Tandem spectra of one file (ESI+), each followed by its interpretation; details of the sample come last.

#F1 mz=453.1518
130.0662(100) C9H8N+
131.0695(11)
134.0457(17) C4H8NO4+
144.0841(4)
172.0759(43) C11H10NO+
173.0775(5)
273.0858(4)
274.1050(3)
291.0984(9) C14H15N2O5+
292.1192(4)
333.1077(3)
Result: Likely formula C20H24N2O10 ([M+H]+, ion C20H25N2O10+). Class: Nucleoside and nucleotide analogues. Confidence 1.00. Elutes at 107 s.
Possible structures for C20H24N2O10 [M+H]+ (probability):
- O=C(O)CC(NC(=O)Cc1cn(C2OC(CO)C(O)C(O)C2O)c2ccccc12)C(=O)O (in silico) (16%)
- something else (84%)

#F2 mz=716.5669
184.0756(8) C12H10NO+
236.2402(3)
252.2684(12)
253.2750(6)
254.2520(4)
262.2557(6)
264.2696(100) C18H34N+
265.2732(25)
272.2605(6) C16H34NO2+
282.2820(16) C18H36NO+
506.5009(7)
507.4988(4)
518.4943(29)
519.4949(16)
520.5011(4)
536.5032(21)
537.5104(8)
577.5039(5)
698.5579(4) C40H76NO8+ (H2O lost)
Result: [M+H]+ of C40H77NO9. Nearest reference: HexCer 34:1;O3; the fit is partial. Sum composition; the individual chains are not resolved. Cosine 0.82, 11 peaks. Elutes at 615 s.

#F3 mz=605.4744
95.0883(2)
123.1144(1)
127.1135(2) C8H15O+
155.1449(3) C10H19O+
239.2363(2)
327.2557(5) C19H35O4+
328.2567(1)
349.2366(4) C19H34NaO4+
350.2390(2)
355.2853(6)
377.2652(4)
378.2703(1)
383.3178(4)
405.2995(2) C23H42NaO4+
411.3488(8)
412.3452(2)
433.3283(5)
434.3224(2)
439.3799(10)
440.3866(3)
461.3587(4)
467.4091(5)
468.4155(2)
489.3938(3) C29H54NaO4+
603.4443(2)
605.4745(100) C35H66NaO6+ precursor
Result: Best ion formula, uncertain: C35H66NaO6+. Elutes at 739 s.

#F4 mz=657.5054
67.0556(3) C5H7+
353.2724(10) C21H37O4+
355.2861(5)
356.2895(3)
377.2690(3)
407.3155(6)
409.3338(6)
429.2971(3)
431.3085(5)
547.4709(14) C33H64NaO4+
569.4545(11) C35H62NaO4+ (C4H8O2 lost)
570.4580(3)
591.4951(11)
592.4988(4)
657.5070(100) C39H70NaO6+ precursor
Result: Likely formula C39H70O6 ([M+Na]+, ion C39H70NaO6+). Confidence 0.93. Elutes at 752 s.

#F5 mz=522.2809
88.0429(5)
98.9843(9) H4O4P+
109.1031(6) C8H13+
155.0142(15)
167.9809(5)
173.0219(17) C3H10O6P+
184.0730(5)
245.2283(4) C18H29+
263.2346(6)
337.2742(100) C21H37O3+
338.2797(14)
350.2685(12)
Result: Ion formula C24H45NO9P+; adduct and structure open. Class: Glycerophospholipids. Confidence 1.00. Elutes at 399 s.

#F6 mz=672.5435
184.0727(4)
224.2414(9)
225.2420(3)
236.2379(100) C16H30N+
237.2433(22)
238.2389(3)
254.2506(21) C16H32NO+
255.2506(5)
264.2691(43) C18H34N+
265.2715(7)
282.2822(5) C18H36NO+
462.4722(5) C31H60NO+
474.4686(8) C32H60NO+
475.4667(8)
492.4771(25) C32H62NO2+
493.4801(10)
654.5237(7)
655.5347(6)
Result: Level 3: HexCer 32:1;O2 | C38H73NO8 | [M+H]+. Elutes at 592 s.

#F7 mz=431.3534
137.0602(15) C8H9O2+
149.0590(4)
149.0973(3)
151.0762(44) C9H11O2+
152.0806(5)
161.0602(8) C10H9O2+
161.0952(3)
165.0553(20) C9H9O3+
165.0917(18) C10H13O2+
166.0916(3)
167.0711(100) C9H11O3+
168.0751(8)
175.0754(10) C11H11O2+
175.1116(3)
177.0907(7)
179.0719(11) C10H11O3+
179.1066(8) C11H15O2+
181.0862(6) C10H13O3+
189.0912(10) C12H13O2+
189.1295(3)
191.1065(3)
192.0784(3)
193.0866(11) C11H13O3+
194.0924(3)
203.1071(10) C13H15O2+
205.1230(4) C13H17O2+
206.0955(3)
207.1026(17) C12H15O3+
207.1391(3)
217.1231(4) C14H17O2+
221.1176(8) C13H17O3+
231.1411(3)
235.1348(4) C14H19O3+
249.1494(4)
413.3392(4)
431.3549(18) C28H47O3+ precursor
Result: Best ion formula, uncertain: C28H47O3+. Confidence 0.72. Elutes at 637 s.

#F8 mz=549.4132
95.0854(2) C7H11+
99.0813(4) C6H11O+
100.0855(1)
109.1012(2) C8H13+
127.1129(1) C8H15O+
155.1434(2) C10H19O+
211.2081(1) C14H27O+
239.2381(2) C16H31O+
271.1903(13)
272.1988(2)
293.1729(6) C15H26NaO4+
298.3480(5)
299.2233(6)
299.3502(1)
300.2254(1)
321.2066(3) C17H30NaO4+
327.2516(3) C17H36NaO4+
355.2800(3)
356.2936(1)
377.2659(3) C21H38NaO4+
383.3217(1)
411.3496(14)
412.3496(5)
433.3281(8)
434.3342(2)
439.3749(7)
440.3838(2)
461.3613(3) C27H50NaO4+ (C4H8O2 lost)
462.3627(2)
547.3582(1)
549.4130(100) C31H58NaO6+ precursor
Result: Likely formula C31H58O6 ([M+Na]+, ion C31H58NaO6+). Confidence 0.98. Elutes at 673 s.

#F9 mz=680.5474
184.0718(5)
250.2528(9) C17H32N+
256.2646(4)
262.2548(100) C18H32N+
263.2583(21)
264.2633(3)
280.2630(12)
488.4875(2)
500.4821(5)
502.4960(3)
518.4909(8)
519.5013(2)
680.5462(11) C40H74NO7+ precursor
Result: Likely formula C40H75NO8 ([M+H-H2O]+, ion C40H74NO7+). Confidence 0.97. Elutes at 608 s.

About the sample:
Source given for the study: food metagenome
Instrument: maXis
Study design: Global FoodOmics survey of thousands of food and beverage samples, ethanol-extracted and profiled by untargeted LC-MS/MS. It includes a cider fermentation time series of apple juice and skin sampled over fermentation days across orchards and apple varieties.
Sample: extract: ethanol-water; method: C18 reverse phase, positive ESI, maXis Impact HD; material: food
Dataset: GFOP - Food - Plate1-26;28
Tags: Food, Global FoodOmics, GFOP, Beverage
